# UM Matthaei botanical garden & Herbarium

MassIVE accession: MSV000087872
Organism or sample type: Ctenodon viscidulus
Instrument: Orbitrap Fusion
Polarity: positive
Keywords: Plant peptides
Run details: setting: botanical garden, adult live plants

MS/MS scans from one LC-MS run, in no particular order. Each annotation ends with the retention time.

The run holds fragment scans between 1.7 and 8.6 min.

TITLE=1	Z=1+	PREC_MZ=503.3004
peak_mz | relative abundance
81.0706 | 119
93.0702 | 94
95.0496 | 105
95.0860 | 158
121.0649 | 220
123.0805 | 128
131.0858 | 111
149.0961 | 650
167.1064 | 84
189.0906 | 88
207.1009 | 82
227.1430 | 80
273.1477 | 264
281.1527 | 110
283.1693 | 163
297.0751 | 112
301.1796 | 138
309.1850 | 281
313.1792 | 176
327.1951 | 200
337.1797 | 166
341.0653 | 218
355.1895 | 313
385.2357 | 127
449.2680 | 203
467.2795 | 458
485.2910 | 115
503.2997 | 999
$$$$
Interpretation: The ion is C29H43O7+. Confidence 0.98. RT 410 s.
Annotated peaks: 81.0706 C6H9+; 93.0702 C7H9+; 95.0496 C6H7O+; 95.0860 C7H11+; 121.0649 C8H9O+; 123.0805 C8H11O+; 131.0858 C10H11+; 149.0961 C10H13O+; 167.1064 C10H15O2+; 189.0906 C12H13O2+; 207.1009 C12H15O3+; 227.1430 C16H19O+; 273.1477 C17H21O3+; 281.1527 C19H21O2+; 283.1693 C19H23O2+; 301.1796 C19H25O3+; 309.1850 C21H25O2+; 313.1792 C20H25O3+; 327.1951 C21H27O3+; 355.1895 C22H27O4+; 449.2680 C29H37O4+; 467.2795 C29H39O5+; 485.2910 C29H41O6+; 503.2997 precursor

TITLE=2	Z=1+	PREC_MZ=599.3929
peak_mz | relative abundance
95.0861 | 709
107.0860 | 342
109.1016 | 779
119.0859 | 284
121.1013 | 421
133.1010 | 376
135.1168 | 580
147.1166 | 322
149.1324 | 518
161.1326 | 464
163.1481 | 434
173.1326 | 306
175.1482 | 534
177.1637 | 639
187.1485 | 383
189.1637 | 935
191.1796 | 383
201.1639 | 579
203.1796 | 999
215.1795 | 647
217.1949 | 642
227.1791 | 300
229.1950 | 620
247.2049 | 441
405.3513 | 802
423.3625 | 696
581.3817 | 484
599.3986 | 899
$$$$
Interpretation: The ion is C36H55O7+. Confidence 1.00. RT 404 s.
Annotated peaks: 95.0861 C7H11+; 107.0860 C8H11+; 109.1016 C8H13+; 119.0859 C9H11+; 121.1013 C9H13+; 133.1010 C10H13+; 135.1168 C10H15+; 147.1166 C11H15+; 149.1324 C11H17+; 161.1326 C12H17+; 163.1481 C12H19+; 173.1326 C13H17+; 175.1482 C13H19+; 177.1637 C13H21+; 187.1485 C14H19+; 189.1637 C14H21+; 191.1796 C14H23+; 201.1639 C15H21+; 203.1796 C15H23+; 215.1795 C16H23+; 217.1949 C16H25+; 227.1791 C17H23+; 229.1950 C17H25+; 247.2049 C17H27O+; 405.3513 C30H45+; 423.3625 C30H47O+; 581.3817 C36H53O6+; 599.3986 precursor

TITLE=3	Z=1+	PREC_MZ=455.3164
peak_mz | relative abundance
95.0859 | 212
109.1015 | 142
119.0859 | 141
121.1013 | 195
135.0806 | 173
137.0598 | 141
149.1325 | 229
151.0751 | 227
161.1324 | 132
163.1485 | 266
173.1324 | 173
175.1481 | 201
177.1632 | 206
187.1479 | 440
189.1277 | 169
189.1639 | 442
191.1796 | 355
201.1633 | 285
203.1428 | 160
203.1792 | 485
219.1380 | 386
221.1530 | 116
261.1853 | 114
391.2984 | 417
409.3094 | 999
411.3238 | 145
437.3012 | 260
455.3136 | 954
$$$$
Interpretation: The ion is C29H43O4+. Confidence 1.00. RT 407 s.
Annotated peaks: 95.0859 C7H11+; 109.1015 C8H13+; 119.0859 C9H11+; 121.1013 C9H13+; 135.0806 C9H11O+; 137.0598 C8H9O2+; 149.1325 C11H17+; 151.0751 C9H11O2+; 161.1324 C12H17+; 163.1485 C12H19+; 173.1324 C13H17+; 175.1481 C13H19+; 177.1632 C13H21+; 187.1479 C14H19+; 189.1277 C13H17O+; 189.1639 C14H21+; 191.1796 C14H23+; 201.1633 C15H21+; 203.1428 C14H19O+; 203.1792 C15H23+; 219.1380 C14H19O2+; 221.1530 C14H21O2+; 261.1853 C17H25O2+; 391.2984 C28H39O+; 409.3094 C28H41O2+; 455.3136 precursor

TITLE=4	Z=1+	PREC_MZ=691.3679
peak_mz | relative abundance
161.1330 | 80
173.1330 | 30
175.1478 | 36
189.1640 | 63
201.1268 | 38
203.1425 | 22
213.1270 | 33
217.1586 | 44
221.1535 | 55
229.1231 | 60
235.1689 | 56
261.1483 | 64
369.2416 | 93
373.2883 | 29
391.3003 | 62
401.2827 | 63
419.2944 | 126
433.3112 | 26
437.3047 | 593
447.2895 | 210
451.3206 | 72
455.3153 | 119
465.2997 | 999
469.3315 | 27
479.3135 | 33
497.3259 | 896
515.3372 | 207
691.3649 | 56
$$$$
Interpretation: Likely formula C37H54O12 ([M+H]+, ion C37H55O12+). Confidence 0.92. RT 414 s.
Annotated peaks: 161.1330 C12H17+; 189.1640 C14H21+; 217.1586 C15H21O+; 221.1535 C14H21O2+; 229.1231 C15H17O2+; 235.1689 C15H23O2+; 261.1483 C16H21O3+; 369.2416 C24H33O3+; 391.3003 C28H39O+; 401.2827 C29H37O+; 419.2944 C29H39O2+; 437.3047 C29H41O3+; 447.2895 C30H39O3+; 451.3206 C30H43O3+; 455.3153 C29H43O4+; 465.2997 C30H41O4+; 497.3259 C31H45O5+; 515.3372 C31H47O6+; 691.3649 precursor

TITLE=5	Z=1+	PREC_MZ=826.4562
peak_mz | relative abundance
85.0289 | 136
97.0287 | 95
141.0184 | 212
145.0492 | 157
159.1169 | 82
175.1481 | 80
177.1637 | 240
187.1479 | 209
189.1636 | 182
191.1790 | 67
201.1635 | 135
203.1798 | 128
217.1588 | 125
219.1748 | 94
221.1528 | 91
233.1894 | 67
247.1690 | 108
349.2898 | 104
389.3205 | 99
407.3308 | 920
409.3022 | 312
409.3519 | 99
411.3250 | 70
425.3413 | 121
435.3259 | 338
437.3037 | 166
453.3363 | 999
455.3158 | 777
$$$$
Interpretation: The ion is C42H68NO15+. Confidence 1.00. RT 401 s.
Annotated peaks: 85.0289 C4H5O2+; 97.0287 C5H5O2+; 141.0184 C6H5O4+; 145.0492 C6H9O4+; 159.1169 C12H15+; 175.1481 C13H19+; 177.1637 C13H21+; 187.1479 C14H19+; 189.1636 C14H21+; 191.1790 C14H23+; 201.1635 C15H21+; 203.1798 C15H23+; 217.1588 C15H21O+; 219.1748 C15H23O+; 221.1528 C14H21O2+; 233.1894 C16H25O+; 247.1690 C16H23O2+; 349.2898 C26H37+; 389.3205 C29H41+; 407.3308 C29H43O+; 411.3250 C28H43O2+; 425.3413 C29H45O2+; 435.3259 C30H43O2+; 437.3037 C29H41O3+; 453.3363 C30H45O3+; 455.3158 C29H43O4+

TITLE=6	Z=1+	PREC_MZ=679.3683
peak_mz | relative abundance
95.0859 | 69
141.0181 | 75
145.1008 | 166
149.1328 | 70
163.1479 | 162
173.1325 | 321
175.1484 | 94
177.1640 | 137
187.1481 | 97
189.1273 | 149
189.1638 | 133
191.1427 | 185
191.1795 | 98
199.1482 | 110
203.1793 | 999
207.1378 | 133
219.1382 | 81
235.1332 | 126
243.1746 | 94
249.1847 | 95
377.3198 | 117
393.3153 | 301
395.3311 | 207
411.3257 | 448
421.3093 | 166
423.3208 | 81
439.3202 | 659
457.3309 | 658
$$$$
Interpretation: Likely formula C36H54O12 ([M+H]+, ion C36H55O12+). Confidence 0.97. RT 412 s.
Annotated peaks: 95.0859 C7H11+; 141.0181 C6H5O4+; 145.1008 C11H13+; 149.1328 C11H17+; 163.1479 C12H19+; 173.1325 C13H17+; 175.1484 C13H19+; 177.1640 C13H21+; 187.1481 C14H19+; 189.1273 C13H17O+; 189.1638 C14H21+; 191.1427 C13H19O+; 191.1795 C14H23+; 199.1482 C15H19+; 203.1793 C15H23+; 207.1378 C13H19O2+; 219.1382 C14H19O2+; 235.1332 C14H19O3+; 243.1746 C17H23O+; 249.1847 C16H25O2+; 377.3198 C28H41+; 393.3153 C28H41O+; 395.3311 C28H43O+; 411.3257 C28H43O2+; 421.3093 C29H41O2+; 439.3202 C29H43O3+; 457.3309 C29H45O4+

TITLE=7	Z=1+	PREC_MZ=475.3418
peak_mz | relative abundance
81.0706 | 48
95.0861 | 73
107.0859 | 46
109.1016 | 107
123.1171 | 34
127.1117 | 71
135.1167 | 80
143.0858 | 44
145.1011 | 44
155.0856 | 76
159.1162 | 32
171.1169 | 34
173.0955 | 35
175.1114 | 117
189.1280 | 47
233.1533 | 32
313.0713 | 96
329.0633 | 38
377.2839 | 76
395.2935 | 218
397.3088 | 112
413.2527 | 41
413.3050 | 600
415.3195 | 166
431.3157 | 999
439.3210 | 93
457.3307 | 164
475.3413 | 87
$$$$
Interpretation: Best ion formula, uncertain: C29H47O5+. Confidence 0.88. RT 386 s.
Annotated peaks: 81.0706 C6H9+; 95.0861 C7H11+; 107.0859 C8H11+; 109.1016 C8H13+; 127.1117 C8H15O+; 135.1167 C10H15+; 143.0858 C11H11+; 145.1011 C11H13+; 155.0856 C12H11+; 175.1114 C12H15O+; 189.1280 C13H17O+; 377.2839 C27H37O+; 395.2935 C27H39O2+; 397.3088 C27H41O2+; 413.3050 C27H41O3+; 415.3195 C27H43O3+; 431.3157 C27H43O4+; 439.3210 C29H43O3+; 457.3307 C29H45O4+; 475.3413 precursor

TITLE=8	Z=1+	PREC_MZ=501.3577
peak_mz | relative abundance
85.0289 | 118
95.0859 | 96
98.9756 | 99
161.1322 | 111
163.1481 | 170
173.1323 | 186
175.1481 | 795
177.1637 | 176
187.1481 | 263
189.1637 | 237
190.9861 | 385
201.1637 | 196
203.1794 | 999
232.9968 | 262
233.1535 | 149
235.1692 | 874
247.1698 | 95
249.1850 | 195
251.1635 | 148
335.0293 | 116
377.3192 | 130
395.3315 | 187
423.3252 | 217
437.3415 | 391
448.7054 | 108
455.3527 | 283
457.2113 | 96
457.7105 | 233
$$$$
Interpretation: The ion is C31H49O5+. Confidence 1.00. RT 368 s.
Annotated peaks: 85.0289 C4H5O2+; 95.0859 C7H11+; 161.1322 C12H17+; 163.1481 C12H19+; 173.1323 C13H17+; 175.1481 C13H19+; 177.1637 C13H21+; 187.1481 C14H19+; 189.1637 C14H21+; 201.1637 C15H21+; 203.1794 C15H23+; 233.1535 C15H21O2+; 235.1692 C15H23O2+; 247.1698 C16H23O2+; 249.1850 C16H25O2+; 251.1635 C15H23O3+; 377.3192 C28H41+; 395.3315 C28H43O+; 423.3252 C29H43O2+; 437.3415 C30H45O2+; 455.3527 C30H47O3+

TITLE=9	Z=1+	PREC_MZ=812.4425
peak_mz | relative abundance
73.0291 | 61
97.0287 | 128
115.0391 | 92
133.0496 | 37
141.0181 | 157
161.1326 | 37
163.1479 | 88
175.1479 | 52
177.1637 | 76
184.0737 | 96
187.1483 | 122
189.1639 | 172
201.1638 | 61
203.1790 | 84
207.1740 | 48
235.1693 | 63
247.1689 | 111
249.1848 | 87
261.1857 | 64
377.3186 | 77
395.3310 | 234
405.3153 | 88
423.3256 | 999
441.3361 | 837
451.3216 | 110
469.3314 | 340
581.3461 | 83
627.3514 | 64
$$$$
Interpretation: Likely formula C41H62O15 ([M+NH4]+, ion C41H66NO15+). Confidence 0.99. RT 422 s.
Annotated peaks: 73.0291 C3H5O2+; 97.0287 C5H5O2+; 115.0391 C5H7O3+; 141.0181 C6H5O4+; 163.1479 C12H19+; 175.1479 C13H19+; 177.1637 C13H21+; 187.1483 C14H19+; 189.1639 C14H21+; 201.1638 C15H21+; 203.1790 C15H23+; 207.1740 C14H23O+; 235.1693 C15H23O2+; 247.1689 C16H23O2+; 249.1848 C16H25O2+; 261.1857 C17H25O2+; 395.3310 C28H43O+; 405.3153 C29H41O+; 423.3256 C29H43O2+; 441.3361 C29H45O3+; 451.3216 C30H43O3+; 469.3314 C30H45O4+

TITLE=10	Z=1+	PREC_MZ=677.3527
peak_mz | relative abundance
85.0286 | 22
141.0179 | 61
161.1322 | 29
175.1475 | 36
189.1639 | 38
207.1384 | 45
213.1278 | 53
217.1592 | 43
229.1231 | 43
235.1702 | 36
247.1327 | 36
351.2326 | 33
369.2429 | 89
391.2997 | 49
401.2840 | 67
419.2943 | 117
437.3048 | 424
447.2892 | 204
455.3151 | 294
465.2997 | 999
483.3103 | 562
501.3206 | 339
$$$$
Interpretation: The ion is C36H53O12+. Confidence 0.99. RT 387 s.
Annotated peaks: 141.0179 C6H5O4+; 207.1384 C13H19O2+; 213.1278 C15H17O+; 217.1592 C15H21O+; 229.1231 C15H17O2+; 369.2429 C24H33O3+; 391.2997 C28H39O+; 401.2840 C29H37O+; 419.2943 C29H39O2+; 437.3048 C29H41O3+; 447.2892 C30H39O3+; 455.3151 C29H43O4+; 465.2997 C30H41O4+; 483.3103 C30H43O5+; 501.3206 C30H45O6+

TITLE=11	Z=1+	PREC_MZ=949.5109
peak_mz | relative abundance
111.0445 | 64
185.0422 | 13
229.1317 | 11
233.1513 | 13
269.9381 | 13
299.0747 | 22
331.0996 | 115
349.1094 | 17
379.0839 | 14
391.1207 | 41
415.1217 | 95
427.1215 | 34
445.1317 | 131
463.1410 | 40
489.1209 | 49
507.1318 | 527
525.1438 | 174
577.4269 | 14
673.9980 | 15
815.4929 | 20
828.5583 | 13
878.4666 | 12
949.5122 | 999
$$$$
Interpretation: Level 3: C48H78O17 | [M+Na]+ | CC1OC(OC2C(OC3C(OC4CCC5(C)C(CCC6(C)C5CC=C5C7CC(C)(C)CC(O)C7(C)CCC56C)C4(C)C)OC(C(=O)O)C(O)C3O)OC(CO)C(O)C2O)C(O)C(O)C1O or isomer. RT 416 s.
Annotated peaks: 185.0422 C6H10NaO5+; 299.0747 C11H16NaO8+; 331.0996 C12H20NaO9+; 349.1094 C12H22NaO10+; 379.0839 C12H20NaO12+; 391.1207 C14H24NaO11+; 427.1215 C17H24NaO11+; 445.1317 C17H26NaO12+; 507.1318 C18H28NaO15+; 949.5122 precursor

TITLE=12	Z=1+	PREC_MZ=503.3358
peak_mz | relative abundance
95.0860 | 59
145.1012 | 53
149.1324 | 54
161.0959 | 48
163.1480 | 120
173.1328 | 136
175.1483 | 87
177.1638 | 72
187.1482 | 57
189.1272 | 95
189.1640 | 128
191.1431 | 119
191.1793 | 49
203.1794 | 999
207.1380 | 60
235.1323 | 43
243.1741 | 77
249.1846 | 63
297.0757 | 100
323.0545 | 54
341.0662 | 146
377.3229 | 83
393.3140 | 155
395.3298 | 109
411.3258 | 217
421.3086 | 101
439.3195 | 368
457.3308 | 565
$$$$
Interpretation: The ion is C30H47O6+. Confidence 1.00. RT 413 s.
Annotated peaks: 95.0860 C7H11+; 145.1012 C11H13+; 149.1324 C11H17+; 161.0959 C11H13O+; 163.1480 C12H19+; 173.1328 C13H17+; 175.1483 C13H19+; 177.1638 C13H21+; 187.1482 C14H19+; 189.1272 C13H17O+; 189.1640 C14H21+; 191.1431 C13H19O+; 191.1793 C14H23+; 203.1794 C15H23+; 207.1380 C13H19O2+; 235.1323 C14H19O3+; 243.1741 C17H23O+; 249.1846 C16H25O2+; 393.3140 C28H41O+; 395.3298 C28H43O+; 411.3258 C28H43O2+; 421.3086 C29H41O2+; 439.3195 C29H43O3+; 457.3308 C29H45O4+

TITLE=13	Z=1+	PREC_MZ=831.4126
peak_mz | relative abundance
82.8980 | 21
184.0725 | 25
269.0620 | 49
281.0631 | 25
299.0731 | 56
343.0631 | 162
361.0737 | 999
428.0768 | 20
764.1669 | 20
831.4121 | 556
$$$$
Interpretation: Likely formula C42H64O15 ([M+Na]+, ion C42H64NaO15+). Confidence 0.90. RT 413 s.
Annotated peaks: 299.0731 C11H16NaO8+; 343.0631 C12H16NaO10+; 361.0737 C12H18NaO11+; 831.4121 precursor

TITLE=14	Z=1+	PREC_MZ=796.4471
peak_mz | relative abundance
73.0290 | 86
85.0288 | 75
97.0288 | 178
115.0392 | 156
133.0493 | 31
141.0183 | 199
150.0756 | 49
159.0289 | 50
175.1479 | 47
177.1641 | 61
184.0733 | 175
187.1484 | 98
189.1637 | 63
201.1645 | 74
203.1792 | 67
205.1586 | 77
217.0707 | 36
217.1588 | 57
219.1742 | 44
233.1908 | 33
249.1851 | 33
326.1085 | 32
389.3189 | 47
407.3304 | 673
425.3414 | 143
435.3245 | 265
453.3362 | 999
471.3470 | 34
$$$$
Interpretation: Likely formula C41H62O14 ([M+NH4]+, ion C41H66NO14+). Confidence 0.99. RT 425 s.
Chance of each structure for C41H62O14 [M+NH4]+: Periandrin V, CC1(C(=O)O)C=C2C3CCC4C5(C=O)CCC(OC6OC(C(=O)O)C(O)C(O)C6OC6OCC(O)C(O)C6O)C(C)(C)C5CCC4(C)C3(C)CCC2(C)CC1 (12%); CC1(C)CCC2(C(=O)O)CCC3(C)C(=CCC4C5(C)CCC(OC6OC(C(=O)O)C(O)C(OC7OCC(O)C(O)C7O)C6O)C(C)(C=O)C5CCC43C)C2C1 (in silico) (6%); not listed (82%)
Annotated peaks: 73.0290 C3H5O2+; 85.0288 C4H5O2+; 97.0288 C5H5O2+; 115.0392 C5H7O3+; 141.0183 C6H5O4+; 150.0756 C5H12NO4+; 159.0289 C6H7O5+; 175.1479 C13H19+; 177.1641 C13H21+; 184.0733 C9H12O4+•; 187.1484 C14H19+; 189.1637 C14H21+; 201.1645 C15H21+; 203.1792 C15H23+; 205.1586 C14H21O+; 217.1588 C15H21O+; 219.1742 C15H23O+; 389.3189 C29H41+; 407.3304 C29H43O+; 425.3414 C29H45O2+; 435.3245 C30H43O2+; 453.3362 C30H45O3+

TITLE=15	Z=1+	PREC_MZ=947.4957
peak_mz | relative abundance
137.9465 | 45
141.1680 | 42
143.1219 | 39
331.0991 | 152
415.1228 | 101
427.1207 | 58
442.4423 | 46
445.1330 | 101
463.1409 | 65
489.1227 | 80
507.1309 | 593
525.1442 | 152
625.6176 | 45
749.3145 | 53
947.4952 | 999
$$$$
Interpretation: Likely formula C48H76O17 ([M+Na]+, ion C48H76NaO17+). Confidence 0.98. RT 406 s.
Chance of each structure for C48H76O17 [M+Na]+: CC1OC(OC2C(OC3C(OC4CCC5(C)C(CCC6(C)C5CC=C5C7CC(C)(C)CC(=O)C7(C)CCC56C)C4(C)C)OC(C(=O)O)C(O)C3O)OC(CO)C(O)C2O)C(O)C(O)C1O (47%); not listed (53%)
Annotated peaks: 331.0991 C12H20NaO9+; 427.1207 C17H24NaO11+; 947.4952 precursor

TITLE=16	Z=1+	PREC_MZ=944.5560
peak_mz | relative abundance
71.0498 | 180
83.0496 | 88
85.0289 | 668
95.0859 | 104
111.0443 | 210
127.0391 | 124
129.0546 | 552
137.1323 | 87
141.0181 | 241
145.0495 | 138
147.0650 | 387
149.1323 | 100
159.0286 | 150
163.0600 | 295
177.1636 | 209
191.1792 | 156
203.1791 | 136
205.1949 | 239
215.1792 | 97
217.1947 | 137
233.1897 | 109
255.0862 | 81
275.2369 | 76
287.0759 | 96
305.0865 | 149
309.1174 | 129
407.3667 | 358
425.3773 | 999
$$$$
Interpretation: C48H78O17, [M+NH4]+, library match (level 2). SMILES CC1OC(OC2C(OC3C(OC4CCC5(C)C(CCC6(C)C5CC=C5C7CC(C)(C)CC(O)C7(C)CCC56C)C4(C)C)OC(C(=O)O)C(O)C3O)OC(CO)C(O)C2O)C(O)C(O)C1O A positional isomer or stereoisomer could give the same spectrum. RT 416 s.
Annotated peaks: 71.0498 C4H7O+; 85.0289 C4H5O2+; 111.0443 C6H7O2+; 127.0391 C6H7O3+; 129.0546 C6H9O3+; 141.0181 C6H5O4+; 145.0495 C6H9O4+; 147.0650 C6H11O4+; 159.0286 C6H7O5+; 163.0600 C6H11O5+; 177.1636 C13H21+; 191.1792 C14H23+; 203.1791 C15H23+; 205.1949 C15H25+; 215.1792 C16H23+; 217.1947 C16H25+; 233.1897 C16H25O+; 255.0862 C12H15O6+; 275.2369 C19H31O+; 287.0759 C12H15O8+; 305.0865 C12H17O9+; 309.1174 C12H21O9+; 407.3667 C30H47+; 425.3773 C30H49O+

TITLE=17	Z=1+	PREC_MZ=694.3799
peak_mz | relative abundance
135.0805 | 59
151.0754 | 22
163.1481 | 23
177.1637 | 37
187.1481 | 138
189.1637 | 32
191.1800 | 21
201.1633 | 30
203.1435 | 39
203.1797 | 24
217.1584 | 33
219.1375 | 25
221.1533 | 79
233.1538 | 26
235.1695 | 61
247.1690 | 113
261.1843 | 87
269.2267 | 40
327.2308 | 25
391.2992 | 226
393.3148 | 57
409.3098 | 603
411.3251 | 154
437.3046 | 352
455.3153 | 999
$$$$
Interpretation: Likely formula C36H52O12 ([M+NH4]+, ion C36H56NO12+). Confidence 0.99. RT 407 s.
Annotated peaks: 135.0805 C9H11O+; 187.1481 C14H19+; 221.1533 C14H21O2+; 235.1695 C15H23O2+; 247.1690 C16H23O2+; 261.1843 C17H25O2+; 269.2267 C20H29+; 391.2992 C28H39O+; 393.3148 C28H41O+; 409.3098 C28H41O2+; 411.3251 C28H43O2+; 437.3046 C29H41O3+; 455.3153 C29H43O4+

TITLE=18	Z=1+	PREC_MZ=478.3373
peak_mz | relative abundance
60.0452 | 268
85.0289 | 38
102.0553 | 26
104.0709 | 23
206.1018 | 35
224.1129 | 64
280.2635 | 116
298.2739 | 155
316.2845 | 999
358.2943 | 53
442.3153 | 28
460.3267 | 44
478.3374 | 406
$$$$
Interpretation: The ion is C24H48NO8+. Confidence 0.96. RT 403 s.
Annotated peaks: 60.0452 C2H6NO+; 224.1129 C8H18NO6+; 280.2635 C18H34NO+; 298.2739 C18H36NO2+; 316.2845 C18H38NO3+; 358.2943 C20H40NO4+; 460.3267 C24H46NO7+; 478.3374 precursor
